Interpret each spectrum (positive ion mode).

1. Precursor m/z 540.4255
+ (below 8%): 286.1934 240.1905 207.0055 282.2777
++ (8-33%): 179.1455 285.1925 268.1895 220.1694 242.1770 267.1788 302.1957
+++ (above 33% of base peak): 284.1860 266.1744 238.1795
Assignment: Likely formula C31H57NO6 ([M+H]+, ion C31H58NO6+). Estimated probability 0.93. Retention 9.5 min.

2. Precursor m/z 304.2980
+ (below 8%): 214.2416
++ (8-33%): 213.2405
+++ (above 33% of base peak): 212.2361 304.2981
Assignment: [M]+ of C21H38N: Benzododecinium, CCCCCCCCCCCC[N+](C)(C)Cc1ccccc1, or an isomer much like it. Estimated probability 0.95. Retention 6.0 min.
Chance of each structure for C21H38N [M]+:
Benzododecinium, CCCCCCCCCCCC[N+](C)(C)Cc1ccccc1, p=95%
other, p=5%

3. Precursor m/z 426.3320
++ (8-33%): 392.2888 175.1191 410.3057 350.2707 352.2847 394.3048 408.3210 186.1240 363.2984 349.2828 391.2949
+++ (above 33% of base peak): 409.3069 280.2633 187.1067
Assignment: Likely formula C23H43N3O4 ([M+H]+, ion C23H44N3O4+). Estimated probability 0.83. Retention 5.5 min.

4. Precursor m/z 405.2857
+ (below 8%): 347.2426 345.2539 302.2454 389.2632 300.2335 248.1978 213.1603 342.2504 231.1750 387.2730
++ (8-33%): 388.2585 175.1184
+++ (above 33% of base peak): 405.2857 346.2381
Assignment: Likely formula C22H36N4O3 ([M+H]+, ion C22H37N4O3+). Estimated probability 0.82. Retention 5.2 min.

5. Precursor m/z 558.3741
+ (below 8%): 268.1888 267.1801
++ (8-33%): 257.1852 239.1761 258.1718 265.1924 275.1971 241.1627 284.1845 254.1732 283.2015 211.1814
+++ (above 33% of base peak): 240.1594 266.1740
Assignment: The ion is C28H52N3O8+. Estimated probability 0.93. Retention 5.5 min.

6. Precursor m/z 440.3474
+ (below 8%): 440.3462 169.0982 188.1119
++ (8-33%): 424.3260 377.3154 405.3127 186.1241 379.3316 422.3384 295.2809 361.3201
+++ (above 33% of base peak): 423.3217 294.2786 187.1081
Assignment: Likely formula C24H45N3O4 ([M+H]+, ion C24H46N3O4+). Estimated probability 0.93. Retention 5.6 min.

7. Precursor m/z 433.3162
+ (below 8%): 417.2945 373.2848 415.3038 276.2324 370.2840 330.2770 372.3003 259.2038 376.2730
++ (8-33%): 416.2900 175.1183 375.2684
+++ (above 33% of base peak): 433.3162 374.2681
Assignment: Tentative composition C24H41N4O3+. Estimated probability 0.69. Retention 5.6 min.

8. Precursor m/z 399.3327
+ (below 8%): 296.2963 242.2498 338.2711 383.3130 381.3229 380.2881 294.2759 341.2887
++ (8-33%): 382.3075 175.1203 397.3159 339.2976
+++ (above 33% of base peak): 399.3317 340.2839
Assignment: Likely formula C21H42N4O3 ([M+H]+, ion C21H43N4O3+). Likely class: Carboxylic acids and derivatives. Estimated probability 0.97. Retention 5.8 min.

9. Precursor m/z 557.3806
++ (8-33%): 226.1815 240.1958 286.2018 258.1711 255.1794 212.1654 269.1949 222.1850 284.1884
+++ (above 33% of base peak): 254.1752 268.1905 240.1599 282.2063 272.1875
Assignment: Likely formula C29H52N2O8 ([M+H]+, ion C29H53N2O8+). Estimated probability 0.98. Retention 7.3 min.

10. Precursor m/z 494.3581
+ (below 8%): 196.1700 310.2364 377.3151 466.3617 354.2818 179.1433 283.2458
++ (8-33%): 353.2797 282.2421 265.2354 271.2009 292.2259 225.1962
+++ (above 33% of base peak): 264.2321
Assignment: Likely formula C27H47N3O5 ([M+H]+, ion C27H48N3O5+). Likely class: Peptidomimetics. Estimated probability 0.98. Retention 6.9 min.

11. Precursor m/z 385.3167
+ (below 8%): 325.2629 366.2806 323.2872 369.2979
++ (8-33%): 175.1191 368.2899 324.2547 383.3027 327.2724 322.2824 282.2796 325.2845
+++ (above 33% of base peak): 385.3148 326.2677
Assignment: The ion is C20H41N4O3+. Estimated probability 1.00. Retention 5.6 min.

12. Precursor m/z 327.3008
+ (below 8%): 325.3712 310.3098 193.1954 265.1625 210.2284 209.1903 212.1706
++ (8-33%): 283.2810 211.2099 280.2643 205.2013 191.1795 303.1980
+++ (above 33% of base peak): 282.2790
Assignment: The ion is C19H39N2O2+. Estimated probability 0.98. Retention 7.2 min.

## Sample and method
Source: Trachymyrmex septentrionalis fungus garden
Acquired on: maXis
Run details: extract: dichloromethane/methanol; material: fungus garden; method: C18 reversed phase, ESI, maXis Q-TOF
Project: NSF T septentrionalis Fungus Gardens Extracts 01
